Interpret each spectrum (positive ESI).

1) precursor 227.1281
strong (>30%): 227.128 [C12H19O4+ precursor] 125.096 [C8H13O+] 97.101 [C7H13+]
medium (5-30%): 189.112 [C9H17O4+ (C3H2 lost)] 107.086 [C8H11+] 83.086 [C6H11+] 79.054 [C6H7+] 81.070 [C6H9+] 109.101 [C8H13+] 171.102 [C9H15O3+ (C3H4O lost)] 135.080 [C9H11O+ (C3H8O3 lost)] 93.070 [C7H9+]
weak (<5%): 153.091 [C9H13O2+ (C3H6O2 lost)] 101.060 [C5H9O2+] 167.107 [C10H15O2+ (C2H4O2 lost)] 143.107 [C8H15O2+ (C4H4O2 lost)] 117.070 [C9H9+] 83.049 [C5H7O+] 123.080 111.080 181.050 151.112
Annotation: Composition C12H19O4+; not identified further. Possibly formed in the source. Estimated probability 1.00. Retention 3.0 min.

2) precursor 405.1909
strong (>30%): 167.070 [C9H11O3+]
medium (5-30%): 193.086 [C11H13O3+] 163.075 [C10H11O2+] 161.060 [C10H9O2+] 131.049 [C9H7O+] 107.049 [C7H7O+] 181.086 [C10H13O3+] 133.065 [C9H9O+]
weak (<5%): 355.154 151.075 187.075 179.070 323.128 137.060 105.070 219.101 177.091 147.044 103.054 121.065 145.065 233.117
Annotation: Composition C22H29O7+; not identified further. Estimated probability 1.00. Retention 3.0 min.

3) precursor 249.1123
strong (>30%): 249.112 [C14H17O4+ precursor] 105.034 [C7H5O+] 203.070 [C12H11O3+ (C2H6O lost)] 159.081 [C11H11O+ (C3H6O3 lost)]
medium (5-30%): 187.075 [C12H11O2+ (C2H6O2 lost)] 175.075 [C11H11O2+ (C3H6O2 lost)] 131.086 [C10H11+] 129.070 [C10H9+] 204.078 [C12H12O3+•] 189.091 [C12H13O2+ (C2H4O2 lost)] 157.065 [C11H9O+ (C3H8O3 lost)] 231.102 [C14H15O3+ (H2O lost)] 161.096 [C11H13O+ (C3H4O3 lost)] 159.044 [C10H7O2+ (C4H10O2 lost)] 171.080 [C12H11O+ (C2H6O3 lost)] 163.112 [C11H15O+ (C3H2O3 lost)]
weak (<5%): 216.078 189.127 145.065 [C10H9O+] 143.086 [C11H11+] 191.107 [C12H15O2+ (C2H2O2 lost)] 170.073
Annotation: Composition C14H17O4+; not identified further. Estimated probability 1.00. Retention 2.9 min.

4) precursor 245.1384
strong (>30%): 125.096 [C8H13O+] 97.101 [C7H13+] 189.112 [C9H17O4+ (C3H4O lost)] 245.138 [C12H21O5+ precursor]
medium (5-30%): 83.086 [C6H11+] 107.086 [C8H11+] 171.102 [C9H15O3+ (C3H6O2 lost)] 79.054 [C6H7+] 135.080 [C9H11O+] 81.070 [C6H9+] 153.091 [C9H13O2+ (C3H8O3 lost)] 93.070 [C7H9+]
weak (<5%): 143.107 [C8H15O2+] 227.128 109.101 111.080 83.049 117.070 101.096 91.054 85.065
Annotation: Composition C12H21O5+; not identified further. Estimated probability 0.99. Retention 3.0 min.

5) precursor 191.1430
strong (>30%): 191.143 [C13H19O+ precursor] 133.101 [C10H13+ (C3H6O lost)] 173.133 [C13H17+ (H2O lost)] 135.080 [C9H11O+ (C4H8 lost)]
medium (5-30%): 131.086 [C10H11+ (C3H8O lost)] 107.086 [C8H11+ (C5H8O lost)] 105.070 [C8H9+ (C5H10O lost)] 145.101 [C11H13+ (C2H6O lost)] 149.133 [C11H17+ (C2H2O lost)] 109.101 [C8H13+ (C5H6O lost)] 119.086 [C9H11+ (C4H8O lost)] 121.101 [C9H13+ (C4H6O lost)] 149.096 [C10H13O+ (C3H6 lost)] 147.117 [C11H15+ (C2H4O lost)] 93.070 [C7H9+ (C6H10O lost)] 95.086 [C7H11+ (C6H8O lost)] 158.109 [C12H14+•] 109.065 [C7H9O+ (C6H10 lost)] 91.054 [C7H7+] 163.112 [C11H15O+ (C2H4 lost)] 121.065 [C8H9O+ (C5H10 lost)] 95.049 [C6H7O+ (C7H12 lost)]
Annotation: Composition C13H19O+; not identified further. Estimated probability 1.00. Retention 2.9 min.

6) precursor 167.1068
strong (>30%): 109.065 [C7H9O+ (C3H6O lost)] 167.107 [C10H15O2+ precursor] 107.086 [C8H11+ (C2H4O2 lost)] 125.096 [C8H13O+ (C2H2O lost)] 149.096 [C10H13O+ (H2O lost)] 121.101 [C9H13+ (CH2O2 lost)] 81.070 [C6H9+ (C4H6O2 lost)]
medium (5-30%): 149.132 93.070 [C7H9+ (C3H6O2 lost)] 131.086 [C10H11+ (2 H2O lost)] 97.101 [C7H13+ (C3H2O2 lost)] 123.080 [C8H11O+ (C2H4O lost)] 79.054 [C6H7+ (C4H8O2 lost)] 109.101 [C8H13+ (C2H2O2 lost)] 123.117 [C9H15+ (CO2 lost)] 91.054 [C7H7+ (C3H8O2 lost)] 95.086 [C7H11+ (C3H4O2 lost)] 97.065 [C6H9O+ (C4H6O lost)] 105.070 [C8H9+ (C2H6O2 lost)] 111.080 [C7H11O+ (C3H4O lost)] 85.065 [C5H9O+ (C5H6O lost)] 149.060
Annotation: Composition C10H15O2+; not identified further. Estimated probability 1.00. Retention 2.9 min.

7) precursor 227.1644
strong (>30%): 125.096 [C8H13O+] 97.101 [C7H13+]
medium (5-30%): 189.112 107.086 [C8H11+] 109.101 [C8H13+] 79.054 [C6H7+] 83.086 [C6H11+] 171.102 151.112 [C10H15O+ (C3H8O2 lost)] 81.070 [C6H9+] 135.080 93.070 [C7H9+] 209.154 [C13H21O2+ (H2O lost)]
weak (<5%): 123.080 153.091 [C9H13O2+ (C4H10O lost)] 83.049 [C5H7O+] 99.080 [C6H11O+] 227.165 [C13H23O3+ precursor] 191.143 [C13H19O+ (2 H2O lost)] 173.133 [C13H17+ (3 H2O lost)] 117.070 [C9H9+] 133.101 [C10H13+ (C3H10O3 lost)]
Annotation: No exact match. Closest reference: a known compound, CC(=O)CCCCC(=O)CCCCC(=O)O ([M+H-H2O]+ 211.1329), shifted by +16.0313 (+CH4). That gives C13H23O3+. The formula is firmer than the structure. Retention 3.0 min.

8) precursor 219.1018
strong (>30%): 189.091 [C12H13O2+ (CH2O lost)] 219.102 [C13H15O3+ precursor] 174.068 [C11H10O2+•] 201.091 [C13H13O2+ (H2O lost)]
medium (5-30%): 159.081 [C11H11O+ (C2H4O2 lost)] 131.086 [C10H11+ (C3H4O3 lost)] 157.065 [C11H9O+ (C2H6O2 lost)] 141.070 [C11H9+ (C2H6O3 lost)] 129.070 [C10H9+ (C3H6O3 lost)] 169.065 [C12H9O+ (CH6O2 lost)] 186.068 [C12H10O2+•] 175.075 [C11H11O2+ (C2H4O lost)] 158.073 191.107 [C12H15O2+ (CO lost)] 170.073
weak (<5%): 161.096 [C11H13O+ (C2H2O2 lost)] 160.052 131.049 188.083 145.065 128.062 144.057
Annotation: Composition C13H15O3+; not identified further. Estimated probability 1.00. Retention 3.0 min.

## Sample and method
Species named by the depositors: Homo sapiens
MS platform: Q Exactive
This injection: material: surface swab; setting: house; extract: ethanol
Data set: Homechem LCMS data
Accession: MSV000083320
